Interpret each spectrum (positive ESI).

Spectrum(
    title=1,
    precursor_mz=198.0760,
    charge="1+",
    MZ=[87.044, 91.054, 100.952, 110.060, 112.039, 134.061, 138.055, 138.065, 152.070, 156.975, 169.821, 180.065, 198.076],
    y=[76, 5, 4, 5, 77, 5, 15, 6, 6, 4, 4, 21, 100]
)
Likely formula C9H11NO4 ([M+H]+, ion C9H12NO4+). Confidence 0.84. Observed at 381 s.
Peak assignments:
87.044 C4H7O2+
91.054 C7H7+
110.060 C6H8NO+ (C3H4O3 lost)
112.039 C5H6NO2+ (C4H6O2 lost)
134.061 C8H8NO+ (CH2O2 + H2O lost)
138.055 C7H8NO2+ (C2H4O2 lost)
152.070 C8H10NO2+ (CH2O2 lost)
180.065 C9H10NO3+ (H2O lost)
198.076 precursor

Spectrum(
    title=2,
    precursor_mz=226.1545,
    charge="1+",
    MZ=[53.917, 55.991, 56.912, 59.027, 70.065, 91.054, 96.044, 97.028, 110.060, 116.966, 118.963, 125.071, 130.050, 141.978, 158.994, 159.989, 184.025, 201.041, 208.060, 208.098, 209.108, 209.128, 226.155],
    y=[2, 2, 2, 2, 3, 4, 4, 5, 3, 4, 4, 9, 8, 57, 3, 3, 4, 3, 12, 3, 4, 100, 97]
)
Ion formula C11H20N3O2+; adduct and structure open. Confidence 0.95. Observed at 401 s.
Peak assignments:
91.054 C7H7+
97.028 C5H5O2+
125.071 C6H9N2O+
209.128 C11H17N2O2+ (NH3 lost)
226.155 precursor

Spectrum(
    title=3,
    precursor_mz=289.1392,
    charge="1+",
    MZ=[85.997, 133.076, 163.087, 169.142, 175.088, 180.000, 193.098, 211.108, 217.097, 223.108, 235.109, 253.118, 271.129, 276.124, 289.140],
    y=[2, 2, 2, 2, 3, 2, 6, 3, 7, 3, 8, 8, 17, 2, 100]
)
Likely formula C12H20N2O6 ([M+H]+, ion C12H21N2O6+). Confidence 0.97. Observed at 378 s.
Peak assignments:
133.076 C8H9N2+
163.087 C9H11N2O+
175.088 C10H11N2O+
193.098 C10H13N2O2+ (C2H8O4 lost)
211.108 C10H15N2O3+ (C2H6O3 lost)
217.097 C12H13N2O2+ (H8O4 lost)
223.108 C11H15N2O3+ (CH6O3 lost)
253.118 C12H17N2O4+ (2 H2O lost)
271.129 C12H19N2O5+ (H2O lost)
289.140 precursor
Structure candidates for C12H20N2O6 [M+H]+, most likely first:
4-[6-(2,3,4-trihydroxybutyl)pyrazin-2-yl]butane-1,2,3-triol, OCC(O)C(O)Cc1cncc(CC(O)C(O)CO)n1 (13%)
1-[5-(3,4-dihydroxybutyl)pyrazin-2-yl]butane-1,2,3,4-tetrol, OCC(O)CCc1cnc(C(O)C(O)C(O)CO)cn1 (9%)
4-[5-(2,3,4-trihydroxybutyl)pyrazin-2-yl]butane-1,2,3-triol, OCC(O)C(O)Cc1cnc(CC(O)C(O)CO)cn1 (in silico) (6%)
1-[5-(4,4-dihydroxybutyl)pyrazin-2-yl]butane-1,2,3,4-tetrol, OCC(O)C(O)C(O)c1cnc(CCCC(O)O)cn1 (3%)
other (69%)

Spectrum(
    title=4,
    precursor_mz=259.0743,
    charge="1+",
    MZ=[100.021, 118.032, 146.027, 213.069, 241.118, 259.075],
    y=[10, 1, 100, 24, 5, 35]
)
Ion formula probably C10H15N2O4S+. Confidence 0.78. Observed at 392 s.
Peak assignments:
100.021 C4H6NS+
146.027 C5H8NO2S+
213.069 C9H13N2O2S+ (CH2O2 lost)
259.075 precursor

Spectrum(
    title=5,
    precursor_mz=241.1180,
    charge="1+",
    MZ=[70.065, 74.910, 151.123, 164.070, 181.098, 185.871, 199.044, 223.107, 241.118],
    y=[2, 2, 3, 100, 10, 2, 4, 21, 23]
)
Ion formula C11H17N2O4+; adduct and structure open. Confidence 0.99. Observed at 393 s.
Peak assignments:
164.070 C9H10NO2+ (C2H7NO2 lost)
181.098 C9H13N2O2+ (C2H4O2 lost)
223.107 C11H15N2O3+ (H2O lost)
241.118 precursor

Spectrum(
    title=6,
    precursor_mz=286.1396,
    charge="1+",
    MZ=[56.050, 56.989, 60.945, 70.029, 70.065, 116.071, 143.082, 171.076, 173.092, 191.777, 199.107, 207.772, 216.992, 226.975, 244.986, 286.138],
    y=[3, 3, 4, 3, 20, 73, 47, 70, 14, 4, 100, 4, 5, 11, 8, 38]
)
Likely formula C12H19N3O5 ([M+H]+, ion C12H20N3O5+). Confidence 0.85. Observed at 376 s.
Peak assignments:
70.065 C4H8N+
116.071 C5H10NO2+
143.082 C6H11N2O2+
171.076 C7H11N2O3+
173.092 C7H13N2O3+
199.107 C9H15N2O3+ (C3H5NO2 lost)
286.138 precursor
Structure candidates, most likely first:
CC=C(NC(=O)C(N)CO)C(=O)N1CCCC1C(=O)O as [M+H]+ (in silico) (6%)
Ser-Thr-Pro, CC(O)C(NC(=O)C(N)CO)C(=O)N1CCCC1C(=O)O as [M+H-H2O]+ (6%)
other (88%)

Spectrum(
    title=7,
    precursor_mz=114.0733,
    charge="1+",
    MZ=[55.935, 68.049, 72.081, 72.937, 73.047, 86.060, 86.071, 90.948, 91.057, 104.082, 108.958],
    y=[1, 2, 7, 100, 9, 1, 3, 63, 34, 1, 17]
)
Unknown. Observed at 390 s.

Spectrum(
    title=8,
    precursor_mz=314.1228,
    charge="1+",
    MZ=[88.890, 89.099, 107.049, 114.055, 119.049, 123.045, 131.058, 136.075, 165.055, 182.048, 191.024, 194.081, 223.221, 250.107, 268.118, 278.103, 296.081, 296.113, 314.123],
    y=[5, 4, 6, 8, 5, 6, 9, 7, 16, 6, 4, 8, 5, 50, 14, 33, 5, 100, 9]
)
Likely formula C14H19NO7 ([M+H]+, ion C14H20NO7+). Likely class: Carboxylic acids and derivatives. Confidence 0.97. Observed at 400 s.
Peak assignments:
107.049 C7H7O+
114.055 C5H8NO2+
119.049 C8H7O+
136.075 C8H10NO+
165.055 C9H9O3+
194.081 C10H12NO3+
250.107 C13H16NO4+ (CH2O2 + H2O lost)
268.118 C13H18NO5+ (CH2O2 lost)
296.113 C14H18NO6+ (H2O lost)
314.123 precursor
Structure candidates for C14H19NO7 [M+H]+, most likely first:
O=C(O)C(Cc1ccc(O)cc1)NCC1(O)OCC(O)C1O (in silico) (10%)
O=C(O)C(Cc1ccc(O)cc1)NCC(=O)C(O)C(O)CO (in silico) (7%)
other (83%)

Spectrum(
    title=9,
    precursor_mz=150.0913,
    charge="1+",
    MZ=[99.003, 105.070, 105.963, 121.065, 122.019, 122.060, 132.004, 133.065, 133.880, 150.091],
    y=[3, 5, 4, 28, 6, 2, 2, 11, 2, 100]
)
Ion formula C9H12NO+; adduct and structure open. Confidence 1.00. Observed at 373 s.
Peak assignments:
105.070 C8H9+ (CH3NO lost)
121.065 C8H9O+ (CH3N lost)
122.060 C7H8NO+ (C2H4 lost)
133.065 C9H9O+ (NH3 lost)
150.091 precursor

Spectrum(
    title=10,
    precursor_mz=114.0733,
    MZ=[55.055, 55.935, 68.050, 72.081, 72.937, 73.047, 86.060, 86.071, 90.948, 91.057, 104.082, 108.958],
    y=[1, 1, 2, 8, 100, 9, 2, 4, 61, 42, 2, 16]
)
Unassigned. Observed at 376 s.

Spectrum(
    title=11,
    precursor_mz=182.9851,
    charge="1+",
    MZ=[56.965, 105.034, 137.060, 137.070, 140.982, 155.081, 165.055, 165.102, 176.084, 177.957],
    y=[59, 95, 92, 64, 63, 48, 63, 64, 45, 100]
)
Not annotated. Observed at 373 s.

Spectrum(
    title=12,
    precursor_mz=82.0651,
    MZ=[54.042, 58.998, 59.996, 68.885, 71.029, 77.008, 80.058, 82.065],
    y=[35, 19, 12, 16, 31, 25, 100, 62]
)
No annotation. Observed at 400 s.

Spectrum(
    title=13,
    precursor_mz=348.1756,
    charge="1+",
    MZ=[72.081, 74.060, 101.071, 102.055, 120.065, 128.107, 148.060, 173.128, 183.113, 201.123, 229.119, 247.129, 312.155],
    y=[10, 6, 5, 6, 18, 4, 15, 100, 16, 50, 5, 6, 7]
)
Likely formula C14H25N3O7 ([M+H]+, ion C14H26N3O7+). Confidence 0.99. Observed at 398 s.
Peak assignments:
72.081 C4H10N+
74.060 C3H8NO+
101.071 C4H9N2O+
102.055 C4H8NO2+
120.065 C4H10NO3+
128.107 C7H14NO+
148.060 C5H10NO4+
173.128 C8H17N2O2+
183.113 C9H15N2O2+
201.123 C9H17N2O3+
229.119 C10H17N2O4+
247.129 C10H19N2O5+
312.155 C14H22N3O5+ (2 H2O lost)
Structure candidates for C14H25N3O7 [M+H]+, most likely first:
Thr-Val-Glu, CC(C)C(NC(=O)C(N)C(C)O)C(=O)NC(CCC(=O)O)C(=O)O (53%)
other (47%)

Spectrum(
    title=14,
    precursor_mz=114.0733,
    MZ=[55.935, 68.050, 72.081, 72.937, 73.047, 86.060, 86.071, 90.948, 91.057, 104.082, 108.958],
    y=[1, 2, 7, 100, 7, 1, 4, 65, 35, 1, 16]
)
No confident match or formula. Observed at 396 s.

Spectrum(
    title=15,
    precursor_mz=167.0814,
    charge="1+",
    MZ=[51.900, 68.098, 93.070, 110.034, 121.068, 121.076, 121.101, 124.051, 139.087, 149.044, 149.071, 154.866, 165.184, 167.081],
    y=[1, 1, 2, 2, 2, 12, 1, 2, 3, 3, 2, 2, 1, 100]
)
Likely formula C8H10N2O2 ([M+H]+, ion C8H11N2O2+). Confidence 0.98. Observed at 393 s.
Peak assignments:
93.070 C7H9+ (CH2N2O2 lost)
121.076 C7H9N2+ (CH2O2 lost)
139.087 C7H11N2O+ (CO lost)
149.071 C8H9N2O+ (H2O lost)
167.081 precursor
Structure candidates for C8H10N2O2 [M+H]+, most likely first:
O=Cc1cnc2n1CCC(O)C2 (16%)
4,5,6,7-tetrahydro-3H-benzimidazole-5-carboxylic acid, O=C(O)C1CCc2nc[nH]c2C1 (7%)
1-(5-methyl-1H-imidazol-2-yl)cyclopropane-1-carboxylic acid, Cc1cnc(C2(C(=O)O)CC2)[nH]1 (5%)
other (72%)

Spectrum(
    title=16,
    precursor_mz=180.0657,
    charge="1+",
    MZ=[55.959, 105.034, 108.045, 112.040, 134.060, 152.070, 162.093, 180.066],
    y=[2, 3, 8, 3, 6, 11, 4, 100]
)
Ion formula C9H10NO3+; adduct and structure open. Confidence 1.00. Observed at 382 s.
Peak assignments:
105.034 C7H5O+ (C2H5NO2 lost)
108.045 C6H6NO+ (C3H4O2 lost)
112.040 C5H6NO2+ (C4H4O lost)
134.060 C8H8NO+ (CH2O2 lost)
152.070 C8H10NO2+ (CO lost)
180.066 precursor

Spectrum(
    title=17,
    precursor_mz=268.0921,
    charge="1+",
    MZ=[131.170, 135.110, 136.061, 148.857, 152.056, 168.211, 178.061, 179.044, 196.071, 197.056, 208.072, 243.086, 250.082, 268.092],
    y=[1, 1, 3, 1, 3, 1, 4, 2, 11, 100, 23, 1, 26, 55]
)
Ion formula probably C11H14N3O5+. Confidence 0.72. Observed at 396 s.
Peak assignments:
178.061 C8H8N3O2+ (C3H6O3 lost)
196.071 C8H10N3O3+ (C3H4O2 lost)
197.056 C8H9N2O4+ (C3H5NO lost)
208.072 C9H10N3O3+ (C2H4O2 lost)
250.082 C11H12N3O4+ (H2O lost)
268.092 precursor

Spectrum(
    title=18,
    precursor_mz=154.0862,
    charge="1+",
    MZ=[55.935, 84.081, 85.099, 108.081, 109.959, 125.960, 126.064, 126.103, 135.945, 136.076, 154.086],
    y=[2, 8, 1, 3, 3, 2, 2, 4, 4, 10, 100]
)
Likely formula C8H11NO2 ([M+H]+, ion C8H12NO2+). Confidence 0.98. Observed at 389 s.
Peak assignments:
84.081 C5H10N+ (C3H2O2 lost)
108.081 C7H10N+ (CH2O2 lost)
136.076 C8H10NO+ (H2O lost)
154.086 precursor
Structure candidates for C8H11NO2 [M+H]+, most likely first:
4-Deoxypyridoxine, Cc1ncc(CO)c(C)c1O (35%)
8a-hydroxy-5,6,7,8-tetrahydroindolizin-3-one, O=C1C=CC2(O)CCCCN12 (4%)
other (61%)

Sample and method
Organism or sample type: Homo sapiens
Material: stool
Treatment: vegan diet
Extract: lyophilized
Method: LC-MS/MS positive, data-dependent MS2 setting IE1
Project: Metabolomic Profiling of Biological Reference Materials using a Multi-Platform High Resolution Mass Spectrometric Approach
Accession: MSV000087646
